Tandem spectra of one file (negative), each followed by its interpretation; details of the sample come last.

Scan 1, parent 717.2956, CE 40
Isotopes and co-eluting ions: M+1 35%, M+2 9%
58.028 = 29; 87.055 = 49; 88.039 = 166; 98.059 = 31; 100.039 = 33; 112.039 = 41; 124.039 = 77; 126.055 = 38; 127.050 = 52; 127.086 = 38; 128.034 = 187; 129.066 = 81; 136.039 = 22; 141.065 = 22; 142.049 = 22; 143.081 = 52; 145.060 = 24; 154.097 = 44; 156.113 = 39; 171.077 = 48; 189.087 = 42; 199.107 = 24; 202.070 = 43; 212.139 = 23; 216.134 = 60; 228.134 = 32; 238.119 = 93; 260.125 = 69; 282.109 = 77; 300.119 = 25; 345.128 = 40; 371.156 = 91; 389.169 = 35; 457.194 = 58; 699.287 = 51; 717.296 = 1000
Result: Likely formula C29H46N6O15 ([M-H]-, ion C29H45N6O15-). Class: Carboxylic acids and derivatives. (p = 0.92). Retention time: 5.1 min.

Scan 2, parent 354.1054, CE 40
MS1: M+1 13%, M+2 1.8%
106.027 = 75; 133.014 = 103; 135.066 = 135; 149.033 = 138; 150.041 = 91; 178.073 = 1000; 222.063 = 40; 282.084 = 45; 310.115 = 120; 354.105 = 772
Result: Likely formula C13H17N5O7 ([M-H]-, ion C13H16N5O7-). Class: Purine nucleosides. (p = 1.00). Retention time: 5.1 min.
Candidates for C13H17N5O7 [M-H]-, with the chance of each: CC(Nc1nc(O)c2ncn(C3OC(CO)C(O)C3O)c2n1)C(=O)O, p=0.17; CC(C(=O)O)C12N=CN(C3OC(CO)C(O)C3O)C1=NC(=N)NC2=O, p=0.03; other, p=0.80

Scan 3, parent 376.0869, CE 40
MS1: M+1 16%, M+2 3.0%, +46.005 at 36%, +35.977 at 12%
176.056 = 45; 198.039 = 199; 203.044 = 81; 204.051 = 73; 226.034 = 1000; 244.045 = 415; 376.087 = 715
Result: Likely formula C13H17N5O7 ([M+Na-2H]-, ion C13H15N5NaO7-). Class: Purine nucleosides. Another ion of the same compound would help confirm this. (p = 0.93). Retention time: 5.1 min.

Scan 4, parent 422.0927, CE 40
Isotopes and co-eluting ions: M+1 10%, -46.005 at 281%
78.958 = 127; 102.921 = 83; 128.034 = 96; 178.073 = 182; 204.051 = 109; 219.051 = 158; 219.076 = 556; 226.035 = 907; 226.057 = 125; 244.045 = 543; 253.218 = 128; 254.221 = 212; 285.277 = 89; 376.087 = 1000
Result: Ion formula C14H17N5NaO9-; adduct and structure open. Class: Purine nucleosides. Another ion of the same compound would help confirm this. (p = 0.94). Retention time: 5.1 min.

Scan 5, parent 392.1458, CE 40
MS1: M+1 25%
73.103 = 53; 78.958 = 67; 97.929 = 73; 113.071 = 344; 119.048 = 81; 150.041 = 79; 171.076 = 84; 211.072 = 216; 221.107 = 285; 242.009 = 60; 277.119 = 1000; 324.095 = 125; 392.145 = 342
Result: Likely formula C18H23N3O7 ([M-H]-, ion C18H22N3O7-). (p = 0.96). Retention time: 5.1 min.
Candidates for C18H23N3O7 [M-H]-, with the chance of each: Asp-Pro-Tyr, NC(CC(=O)O)C(=O)N1CCCC1C(=O)NC(Cc1ccc(O)cc1)C(=O)O, p=0.44; other, p=0.56

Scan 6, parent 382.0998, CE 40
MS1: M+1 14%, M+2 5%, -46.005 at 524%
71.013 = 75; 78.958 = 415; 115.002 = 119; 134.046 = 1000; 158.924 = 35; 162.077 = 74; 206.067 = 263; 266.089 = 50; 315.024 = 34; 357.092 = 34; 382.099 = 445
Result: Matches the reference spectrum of S-N6-succinyladenosine. Formula C14H17N5O8, ion [M-H]-, structure O=C(O)CC(Nc1ncnc2c1ncn2C1OC(CO)C(O)C1O)C(=O)O. (Nucleosides, nucleotides, and analogues > Purine nucleosides). Retention time: 5.1 min.

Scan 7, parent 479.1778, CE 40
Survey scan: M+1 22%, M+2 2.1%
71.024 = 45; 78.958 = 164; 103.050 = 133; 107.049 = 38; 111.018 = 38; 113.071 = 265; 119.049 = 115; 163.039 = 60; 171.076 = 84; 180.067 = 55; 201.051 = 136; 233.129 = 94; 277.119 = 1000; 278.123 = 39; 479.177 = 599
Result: Likely formula C21H28N4O9 ([M-H]-, ion C21H27N4O9-). (p = 0.99). Retention time: 5.1 min.
Candidates for C21H28N4O9 [M-H]-, with the chance of each: NC(CO)C(=O)NC(CC(=O)O)C(=O)N1CCCC1C(=O)NC(Cc1ccc(O)cc1)C(=O)O (in silico), p=0.17; other, p=0.83

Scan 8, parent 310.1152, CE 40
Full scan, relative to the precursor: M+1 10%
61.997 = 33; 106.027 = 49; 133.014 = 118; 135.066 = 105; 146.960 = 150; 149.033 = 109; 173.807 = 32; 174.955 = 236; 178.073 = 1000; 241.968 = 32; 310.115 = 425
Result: Likely formula C12H17N5O5 ([M-H]-, ion C12H16N5O5-). Class: Purine nucleosides. (p = 0.98). Retention time: 5.1 min.
Candidates for C12H17N5O5 [M-H]-, with the chance of each: CCNc1nc2c(ncn2C2OC(CO)C(O)C2O)c(=O)[nH]1, p=0.10; N2,N2-Dimethylguanosine, CN(C)c1nc2c(ncn2C2OC(CO)C(O)C2O)c(=O)[nH]1, p=0.05; other, p=0.85

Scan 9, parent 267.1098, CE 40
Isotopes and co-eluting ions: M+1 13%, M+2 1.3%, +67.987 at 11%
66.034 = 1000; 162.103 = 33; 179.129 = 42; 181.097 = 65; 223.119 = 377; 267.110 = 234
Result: Fragment formulas: 223.119 C10H15N4O2-, 181.097 C9H13N2O2-, 66.034 C4H4N-. Likely formula C11H16N4O4 ([M-H]-, ion C11H15N4O4-). (p = 0.86). Retention time: 5.1 min.

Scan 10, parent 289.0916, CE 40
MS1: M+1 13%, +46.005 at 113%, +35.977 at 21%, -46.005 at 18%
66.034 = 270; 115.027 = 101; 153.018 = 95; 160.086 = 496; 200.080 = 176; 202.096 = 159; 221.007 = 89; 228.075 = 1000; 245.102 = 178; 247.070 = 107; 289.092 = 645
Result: Ion formula C11H14N4NaO4-; adduct and structure open. Another ion of the same compound would help confirm this. (p = 0.92). Retention time: 5.1 min.

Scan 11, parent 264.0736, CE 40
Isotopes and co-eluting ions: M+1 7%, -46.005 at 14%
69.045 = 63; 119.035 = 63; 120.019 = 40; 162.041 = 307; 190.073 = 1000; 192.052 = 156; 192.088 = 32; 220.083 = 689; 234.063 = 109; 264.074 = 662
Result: Ion formula C10H10N5O4-; adduct and structure open. Class: Pteridines and derivatives. (p = 0.94). Retention time: 5.2 min.

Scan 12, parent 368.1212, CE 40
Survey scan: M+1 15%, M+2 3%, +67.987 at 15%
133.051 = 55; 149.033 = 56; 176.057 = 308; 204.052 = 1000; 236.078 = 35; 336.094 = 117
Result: Likely formula C14H19N5O7 ([M-H]-, ion C14H18N5O7-). Class: Purine nucleosides. (p = 0.99). Retention time: 5.2 min.
Candidates for C14H19N5O7 [M-H]-, with the chance of each: N2-(1-Methoxycarbonylethyl)guanosine, COC(=O)C(C)Nc1nc2c(ncn2C2OC(CO)C(O)C2O)c(=O)[nH]1, p=0.46; other, p=0.54

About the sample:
Organism: Edwardsiella tarda
Mass spectrometer: Agilent 6470A
Preparation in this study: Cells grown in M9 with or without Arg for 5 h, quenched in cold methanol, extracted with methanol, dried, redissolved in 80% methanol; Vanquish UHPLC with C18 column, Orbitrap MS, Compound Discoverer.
Medium: M9 minimal medium
Treatment: exogenous L-arginine
Time: 5 h
Material: Bacterial cells
Strain: ATCC 15947
Study: Impact of Exogenous Arginine Addition on the Bacterial Metabolome
